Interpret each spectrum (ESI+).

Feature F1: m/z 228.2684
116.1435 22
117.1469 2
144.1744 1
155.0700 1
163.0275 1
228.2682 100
Ion formula C15H34N+; adduct and structure open. RT = 4.7 min.
Assigned peaks: 116.1435 C7H18N+; 228.2682 precursor

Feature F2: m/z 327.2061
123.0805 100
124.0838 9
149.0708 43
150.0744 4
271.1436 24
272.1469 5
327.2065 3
Ion C20H27N2O2+, likely [M+H]+ of C20H26N2O2; structure open. RT = 4.8 min.
Assigned peaks: 123.0805 C8H11O+; 149.0708 C8H9N2O+; 271.1436 C16H19N2O2+; 327.2065 precursor

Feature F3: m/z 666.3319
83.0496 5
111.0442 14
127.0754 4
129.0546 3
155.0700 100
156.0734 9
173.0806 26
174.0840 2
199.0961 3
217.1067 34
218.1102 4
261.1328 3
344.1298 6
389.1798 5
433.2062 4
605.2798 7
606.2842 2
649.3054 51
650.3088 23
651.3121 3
Ion C30H52NO15+, likely [M+NH4]+ of C30H48O15; structure open. RT = 4.9 min.
Assigned peaks: 83.0496 C5H7O+; 111.0442 C6H7O2+; 173.0806 C8H13O4+; 217.1067 C10H17O5+; 344.1298 C22H18NO3+; 389.1798 C18H29O9+; 433.2062 C20H33O10+; 605.2798 C28H45O14+; 649.3054 C30H49O15+
Chance of each structure for C30H48O15 [M+NH4]+: 0.21 O=C1CCCCC(=O)OCCOCCOC(=O)CCCCC(=O)OCCOCCOC(=O)CCCCC(=O)OCCOCCO1 (in silico); 0.79 not listed

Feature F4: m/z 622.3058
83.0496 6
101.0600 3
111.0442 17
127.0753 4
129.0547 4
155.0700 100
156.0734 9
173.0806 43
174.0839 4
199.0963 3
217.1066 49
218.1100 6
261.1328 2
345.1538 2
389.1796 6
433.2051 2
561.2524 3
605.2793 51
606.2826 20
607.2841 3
Ion C28H48NO14+, likely [M+NH4]+ of C28H44O14; structure open. Likely class: Carboxylic acids and derivatives. RT = 5.0 min.
Assigned peaks: 83.0496 C5H7O+; 111.0442 C6H7O2+; 127.0753 C7H11O2+; 129.0547 C6H9O3+; 173.0806 C8H13O4+; 217.1066 C10H17O5+; 389.1796 C18H29O9+; 605.2793 C28H45O14+

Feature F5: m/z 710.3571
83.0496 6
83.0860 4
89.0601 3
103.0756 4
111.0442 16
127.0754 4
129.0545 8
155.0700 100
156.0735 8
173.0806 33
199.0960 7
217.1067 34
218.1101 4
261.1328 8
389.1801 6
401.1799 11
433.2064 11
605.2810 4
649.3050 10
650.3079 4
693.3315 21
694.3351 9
Ion C32H56NO16+, likely [M+NH4]+ of C32H52O16; structure open. RT = 5.1 min.
Assigned peaks: 83.0496 C5H7O+; 103.0756 C5H11O2+; 111.0442 C6H7O2+; 129.0545 C6H9O3+; 173.0806 C8H13O4+; 199.0960 C10H15O4+; 217.1067 C10H17O5+; 261.1328 C12H21O6+; 389.1801 C18H29O9+; 401.1799 C19H29O9+; 433.2064 C20H33O10+; 649.3050 C30H49O15+; 693.3315 C32H53O16+

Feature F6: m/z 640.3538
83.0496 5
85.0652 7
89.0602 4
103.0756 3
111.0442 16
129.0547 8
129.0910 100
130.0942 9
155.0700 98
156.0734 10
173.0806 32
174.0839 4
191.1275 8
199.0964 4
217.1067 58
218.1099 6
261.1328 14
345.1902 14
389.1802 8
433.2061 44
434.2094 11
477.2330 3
Ion C29H54NO14+, likely [M+NH4]+ of C29H50O14; structure open. RT = 5.1 min.
Assigned peaks: 83.0496 C5H7O+; 85.0652 C5H9O+; 111.0442 C6H7O2+; 129.0547 C6H9O3+; 129.0910 C7H13O2+; 173.0806 C8H13O4+; 191.1275 C9H19O4+; 217.1067 C10H17O5+; 261.1328 C12H21O6+; 345.1902 C17H29O7+; 389.1802 C18H29O9+; 433.2061 C20H33O10+

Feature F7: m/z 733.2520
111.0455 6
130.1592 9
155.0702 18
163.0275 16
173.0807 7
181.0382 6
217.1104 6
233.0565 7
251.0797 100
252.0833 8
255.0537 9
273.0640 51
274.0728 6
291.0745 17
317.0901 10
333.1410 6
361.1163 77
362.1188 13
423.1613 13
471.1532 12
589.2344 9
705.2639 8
C26H46N4O18P+ fits the precursor and fragments; [M+H]+ of C26H45N4O18P. Structure not assigned. RT = 5.1 min.
Assigned peaks: 130.1592 C8H20N+; 163.0275 C4H8N2O3P+; 181.0382 C4H10N2O4P+; 251.0797 C8H16N2O5P+; 255.0537 C10H12N2O4P+; 274.0728 C14H12NO5+; 705.2639 C25H46N4O17P+

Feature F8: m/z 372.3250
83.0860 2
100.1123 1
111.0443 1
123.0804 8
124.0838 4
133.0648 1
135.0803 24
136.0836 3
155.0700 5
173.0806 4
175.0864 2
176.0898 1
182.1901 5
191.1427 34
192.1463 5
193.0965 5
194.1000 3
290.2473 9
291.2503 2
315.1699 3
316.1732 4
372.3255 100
Ion C25H42NO+, likely [M+H]+ of C25H41NO; structure open. RT = 5.1 min.
Assigned peaks: 83.0860 C6H11+; 123.0804 C8H11O+; 133.0648 C9H9O+; 135.0803 C9H11O+; 182.1901 C12H24N+; 191.1427 C13H19O+; 290.2473 C19H32NO+; 372.3255 precursor

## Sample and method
Organism or sample type: Homo sapiens
Acquired on: Q Exactive
Study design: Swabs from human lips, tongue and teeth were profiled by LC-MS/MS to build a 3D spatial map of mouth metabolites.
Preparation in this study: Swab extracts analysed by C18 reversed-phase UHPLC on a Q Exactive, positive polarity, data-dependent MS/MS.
Method: C18 RP-UHPLC, Q Exactive, positive mode
Material: mouth swab
Project: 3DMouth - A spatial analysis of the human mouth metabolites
Keywords: Human, Swab, Mouth, Teeth
